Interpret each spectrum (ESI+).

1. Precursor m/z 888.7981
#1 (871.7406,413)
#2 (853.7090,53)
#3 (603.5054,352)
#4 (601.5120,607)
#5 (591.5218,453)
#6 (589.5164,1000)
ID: Composition C56H106NO6+; not identified further. Likely class: Glycerolipids. RT 27.8 min.
Assigned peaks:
  589.5164: C38H69O4+
  591.5218: C37H69NO4+•

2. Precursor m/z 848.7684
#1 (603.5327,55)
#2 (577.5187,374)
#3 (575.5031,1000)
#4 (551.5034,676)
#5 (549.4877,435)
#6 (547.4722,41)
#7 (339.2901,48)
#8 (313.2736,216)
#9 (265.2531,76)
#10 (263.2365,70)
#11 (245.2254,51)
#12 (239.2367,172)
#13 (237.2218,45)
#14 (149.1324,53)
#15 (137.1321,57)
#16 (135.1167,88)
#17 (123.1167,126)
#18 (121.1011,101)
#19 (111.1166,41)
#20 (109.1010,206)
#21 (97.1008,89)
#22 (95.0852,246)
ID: Lipid: TG 50:2 (C53H98O6, [M+NH4]+). Sum composition; the individual chains are not resolved. RT 27.9 min.
Assigned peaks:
  95.0852: C7H11+
  97.1008: C7H13+
  109.1010: C8H13+
  111.1166: C8H15+
  121.1011: C9H13+
  123.1167: C9H15+
  135.1167: C10H15+
  137.1321: C10H17+
  149.1324: C11H17+
  237.2218: C16H29O+
  239.2367: C16H31O+
  245.2254: C18H29+
  263.2365: C18H31O+
  265.2531: C18H33O+
  313.2736: C19H37O3+
  339.2901: C21H39O3+
  547.4722: C35H63O4+
  549.4877: C35H65O4+
  551.5034: C35H67O4+
  575.5031: C37H67O4+
  577.5187: C37H69O4+
  603.5327: C39H71O4+

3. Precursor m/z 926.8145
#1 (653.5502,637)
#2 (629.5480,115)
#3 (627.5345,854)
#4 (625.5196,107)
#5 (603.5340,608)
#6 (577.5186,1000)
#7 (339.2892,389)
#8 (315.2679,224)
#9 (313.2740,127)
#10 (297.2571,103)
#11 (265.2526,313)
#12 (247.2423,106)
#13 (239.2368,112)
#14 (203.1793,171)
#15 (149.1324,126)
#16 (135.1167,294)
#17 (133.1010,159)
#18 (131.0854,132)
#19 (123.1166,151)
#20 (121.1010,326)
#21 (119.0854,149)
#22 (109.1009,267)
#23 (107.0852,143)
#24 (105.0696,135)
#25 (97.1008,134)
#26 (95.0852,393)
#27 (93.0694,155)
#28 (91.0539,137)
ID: [M+NH4]+ of TG 56:5, C59H104O6 (rule-based lipid annotation). Only the total of carbons and double bonds is known. RT 27.9 min.
Assigned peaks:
  91.0539: C7H7+
  93.0694: C7H9+
  95.0852: C7H11+
  97.1008: C7H13+
  105.0696: C8H9+
  107.0852: C8H11+
  109.1009: C8H13+
  119.0854: C9H11+
  121.1010: C9H13+
  123.1166: C9H15+
  131.0854: C10H11+
  133.1010: C10H13+
  135.1167: C10H15+
  149.1324: C11H17+
  203.1793: C15H23+
  239.2368: C16H31O+
  247.2423: C18H31+
  265.2526: C18H33O+
  297.2571: C22H33+
  313.2740: C19H37O3+
  315.2679: C22H35O+
  339.2892: C21H39O3+
  577.5186: C37H69O4+
  603.5340: C39H71O4+
  625.5196: C41H69O4+
  627.5345: C41H71O4+
  629.5480: C41H73O4+
  653.5502: C43H73O4+

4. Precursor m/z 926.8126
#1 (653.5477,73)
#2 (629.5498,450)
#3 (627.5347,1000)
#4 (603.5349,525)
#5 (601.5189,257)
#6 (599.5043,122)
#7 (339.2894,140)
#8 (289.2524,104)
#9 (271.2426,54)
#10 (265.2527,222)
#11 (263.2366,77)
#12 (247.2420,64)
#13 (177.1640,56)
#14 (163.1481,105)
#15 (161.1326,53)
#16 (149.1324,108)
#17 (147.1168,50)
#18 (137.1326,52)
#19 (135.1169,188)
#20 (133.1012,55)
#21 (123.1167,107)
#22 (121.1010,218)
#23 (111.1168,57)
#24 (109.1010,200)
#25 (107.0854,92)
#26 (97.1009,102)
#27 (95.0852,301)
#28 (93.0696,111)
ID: Lipid: TG 56:5 (C59H104O6, [M+NH4]+). RT 27.8 min.
Assigned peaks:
  93.0696: C7H9+
  95.0852: C7H11+
  97.1009: C7H13+
  107.0854: C8H11+
  109.1010: C8H13+
  111.1168: C8H15+
  121.1010: C9H13+
  123.1167: C9H15+
  133.1012: C10H13+
  135.1169: C10H15+
  137.1326: C10H17+
  147.1168: C11H15+
  149.1324: C11H17+
  161.1326: C12H17+
  163.1481: C12H19+
  177.1640: C13H21+
  247.2420: C18H31+
  263.2366: C18H31O+
  265.2527: C18H33O+
  271.2426: C20H31+
  289.2524: C20H33O+
  339.2894: C21H39O3+
  599.5043: C39H67O4+
  601.5189: C39H69O4+
  603.5349: C39H71O4+
  627.5347: C41H71O4+
  629.5498: C41H73O4+
  653.5477: C43H73O4+

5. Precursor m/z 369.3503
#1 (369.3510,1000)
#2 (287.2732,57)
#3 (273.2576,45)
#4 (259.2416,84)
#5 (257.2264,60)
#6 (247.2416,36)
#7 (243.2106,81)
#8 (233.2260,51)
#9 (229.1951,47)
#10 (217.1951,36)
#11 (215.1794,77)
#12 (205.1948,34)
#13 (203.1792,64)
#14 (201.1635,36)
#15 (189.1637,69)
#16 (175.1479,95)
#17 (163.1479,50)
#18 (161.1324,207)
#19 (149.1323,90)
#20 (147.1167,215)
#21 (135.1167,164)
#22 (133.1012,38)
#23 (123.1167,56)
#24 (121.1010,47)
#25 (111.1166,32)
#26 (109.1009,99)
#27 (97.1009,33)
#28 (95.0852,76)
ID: Composition C27H45+; not identified further. Likely class: Steroids and steroid derivatives. RT 27.9 min.
Assigned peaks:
  95.0852: C7H11+
  97.1009: C7H13+
  109.1009: C8H13+
  111.1166: C8H15+
  121.1010: C9H13+
  123.1167: C9H15+
  133.1012: C10H13+
  135.1167: C10H15+
  147.1167: C11H15+
  149.1323: C11H17+
  161.1324: C12H17+
  163.1479: C12H19+
  175.1479: C13H19+
  189.1637: C14H21+
  201.1635: C15H21+
  203.1792: C15H23+
  205.1948: C15H25+
  215.1794: C16H23+
  217.1951: C16H25+
  229.1951: C17H25+
  233.2260: C17H29+
  243.2106: C18H27+
  247.2416: C18H31+
  257.2264: C19H29+
  259.2416: C19H31+
  273.2576: C20H33+ (C7H12 lost)
  287.2732: C21H35+ (C6H10 lost)
  369.3510: C27H45+ precursor

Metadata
Acquired on: LTQ Velos ETD
Run type: pooled QC
Method: LC-MS/MS lipidomics positive mode
Project: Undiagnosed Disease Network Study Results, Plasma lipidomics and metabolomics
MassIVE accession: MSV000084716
